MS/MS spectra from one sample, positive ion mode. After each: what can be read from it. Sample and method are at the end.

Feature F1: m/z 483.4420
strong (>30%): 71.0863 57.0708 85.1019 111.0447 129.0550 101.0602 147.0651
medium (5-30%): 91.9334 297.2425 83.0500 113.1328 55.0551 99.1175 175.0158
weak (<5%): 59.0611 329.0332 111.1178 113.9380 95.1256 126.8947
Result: Likely formula C30H58O4 ([M+H]+, ion C30H59O4+). Class: Fatty Acyls. Confidence 0.98. RT = 799 s.
Candidates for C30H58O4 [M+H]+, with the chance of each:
0.24 bis(10-methylundecyl) hexanedioate, CC(C)CCCCCCCCCOC(=O)CCCCC(=O)OCCCCCCCCCC(C)C
0.09 didodecyl hexanedioate, CCCCCCCCCCCCOC(=O)CCCCC(=O)OCCCCCCCCCCCC
0.05 bis(2-ethyldecyl) hexanedioate, CCCCCCCCC(CC)COC(=O)CCCCC(=O)OCC(CC)CCCCCCCC
0.04 bis(2-butyloctyl) hexanedioate, CCCCCCC(CCCC)COC(=O)CCCCC(=O)OCC(CCCC)CCCCCC
0.58 none of these
Peak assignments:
55.0551: C4H7+
57.0708: C4H9+
71.0863: C5H11+
83.0500: C5H7O+
85.1019: C6H13+
99.1175: C7H15+
101.0602: C5H9O2+
111.0447: C6H7O2+
111.1178: C8H15+
113.1328: C8H17+
129.0550: C6H9O3+
147.0651: C6H11O4+
297.2425: C18H33O3+

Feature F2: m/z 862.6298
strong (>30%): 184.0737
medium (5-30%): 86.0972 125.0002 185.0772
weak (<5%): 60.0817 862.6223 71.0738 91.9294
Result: Lipid: PC 42:6 (C50H88NO8P, [M+H]+). RT = 801 s.
Peak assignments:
86.0972: C5H12N+
125.0002: C2H6O4P+

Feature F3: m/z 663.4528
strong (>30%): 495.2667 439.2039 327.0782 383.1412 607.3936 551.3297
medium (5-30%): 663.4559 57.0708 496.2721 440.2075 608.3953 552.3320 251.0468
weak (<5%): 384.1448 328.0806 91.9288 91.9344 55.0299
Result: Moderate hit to Tris(2,4-di-tert-butylphenyl)phosphate, CC(C)(C)c1ccc(OP(=O)(Oc2ccc(C(C)(C)C)cc2C(C)(C)C)Oc2ccc(C(C)(C)C)cc2C(C)(C)C)c(C(C)(C)C)c1; C42H63O4P as [M+H]+. The formula is firmer than the structure. Belongs to Organic acids and derivatives > Organic phosphoric acids and derivatives. RT = 802 s.
Peak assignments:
327.0782: C18H16O4P+
383.1412: C22H24O4P+
439.2039: C26H32O4P+
495.2667: C30H40O4P+
551.3297: C34H48O4P+
607.3936: C38H56O4P+ loss of C4H8
663.4559: precursor

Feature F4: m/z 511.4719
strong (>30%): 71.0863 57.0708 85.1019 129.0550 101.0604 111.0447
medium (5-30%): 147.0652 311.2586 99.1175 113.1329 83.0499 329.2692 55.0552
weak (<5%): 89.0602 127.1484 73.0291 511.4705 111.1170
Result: Ion formula C32H63O4+; adduct and structure open. Class: Fatty Acyls. Confidence 0.99. RT = 802 s.
Peak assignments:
55.0552: C4H7+
57.0708: C4H9+
71.0863: C5H11+
83.0499: C5H7O+
85.1019: C6H13+
99.1175: C7H15+
101.0604: C5H9O2+
111.0447: C6H7O2+
113.1329: C8H17+
129.0550: C6H9O3+
147.0652: C6H11O4+
311.2586: C19H35O3+
329.2692: C19H37O4+
511.4705: precursor

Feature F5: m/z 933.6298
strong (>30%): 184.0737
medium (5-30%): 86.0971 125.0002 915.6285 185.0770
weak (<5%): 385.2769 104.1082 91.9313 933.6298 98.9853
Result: Unknown. RT = 802 s

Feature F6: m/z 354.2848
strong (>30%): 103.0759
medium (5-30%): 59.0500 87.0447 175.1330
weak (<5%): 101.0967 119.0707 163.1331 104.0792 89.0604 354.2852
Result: Likely formula C17H36O6 ([M+NH4]+, ion C17H40NO6+). Class: Organooxygen compounds. Confidence 0.95. RT = 803 s.
Candidates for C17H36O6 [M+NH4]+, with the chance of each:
0.42 CCCCOCCOCCOCOCCOCCOCCCC
0.58 none of these
Peak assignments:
59.0500: C3H7O+
87.0447: C4H7O2+
103.0759: C5H11O2+
175.1330: C9H19O3+
354.2852: precursor

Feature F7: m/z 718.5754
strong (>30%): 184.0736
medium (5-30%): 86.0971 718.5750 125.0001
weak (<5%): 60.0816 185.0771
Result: [M+H]+ of PC O-32:1, C40H80NO7P (rule-based lipid annotation). RT = 803 s.
Peak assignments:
86.0971: C5H12N+
125.0001: C2H6O4P+
718.5750: precursor

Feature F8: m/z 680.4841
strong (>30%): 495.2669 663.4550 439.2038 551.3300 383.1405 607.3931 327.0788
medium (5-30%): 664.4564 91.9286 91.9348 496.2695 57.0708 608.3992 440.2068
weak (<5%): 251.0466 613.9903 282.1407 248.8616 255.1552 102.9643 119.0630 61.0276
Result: Ion formula C42H67NO4P+; adduct and structure open. Class: Organic phosphoric acids and derivatives. Confidence 0.94. RT = 803 s.
Peak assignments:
57.0708: C4H9+
251.0466: C12H12O4P+
327.0788: C18H16O4P+
383.1405: C22H24O4P+
439.2038: C26H32O4P+
495.2669: C30H40O4P+
551.3300: C34H48O4P+
607.3931: C38H56O4P+ loss of C4H11N
663.4550: C42H64O4P+ loss of NH3

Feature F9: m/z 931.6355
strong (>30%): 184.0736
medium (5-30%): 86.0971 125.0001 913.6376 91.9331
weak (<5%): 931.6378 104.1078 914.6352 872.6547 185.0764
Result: Unknown. RT = 804 s

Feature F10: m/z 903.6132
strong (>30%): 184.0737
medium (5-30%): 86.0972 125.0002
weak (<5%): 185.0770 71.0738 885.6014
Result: Unknown. RT = 804 s

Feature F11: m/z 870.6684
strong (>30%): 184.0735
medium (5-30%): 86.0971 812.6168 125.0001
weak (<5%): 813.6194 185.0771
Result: Unknown. RT = 804 s

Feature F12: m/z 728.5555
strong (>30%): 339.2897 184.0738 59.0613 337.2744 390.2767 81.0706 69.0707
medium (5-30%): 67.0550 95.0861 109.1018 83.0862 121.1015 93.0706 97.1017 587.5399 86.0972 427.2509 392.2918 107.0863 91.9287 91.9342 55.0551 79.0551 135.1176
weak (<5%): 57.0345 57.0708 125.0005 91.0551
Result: Ion formula C41H79NO7P+; adduct and structure open. Class: Glycerophospholipids. Confidence 0.95. RT = 806 s.
Peak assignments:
55.0551: C4H7+
57.0345: C3H5O+
57.0708: C4H9+
67.0550: C5H7+
69.0707: C5H9+
79.0551: C6H7+
81.0706: C6H9+
83.0862: C6H11+
86.0972: C5H12N+
91.0551: C7H7+
93.0706: C7H9+
95.0861: C7H11+
97.1017: C7H13+
107.0863: C8H11+
109.1018: C8H13+
121.1015: C9H13+
125.0005: C2H6O4P+
135.1176: C10H15+
337.2744: C21H37O3+
339.2897: C21H39O3+
390.2767: C20H41NO4P+
392.2918: C20H43NO4P+
427.2509: C22H38NO5P+•
587.5399: C39H71O3+

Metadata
Source: Homo sapiens
MS platform: Q-Exactive
Preparation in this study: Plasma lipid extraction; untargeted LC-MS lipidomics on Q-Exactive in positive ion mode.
Material: plasma
Clinical group: early-stage lung cancer
Method: positive mode LC-MS, Q-Exactive
Project: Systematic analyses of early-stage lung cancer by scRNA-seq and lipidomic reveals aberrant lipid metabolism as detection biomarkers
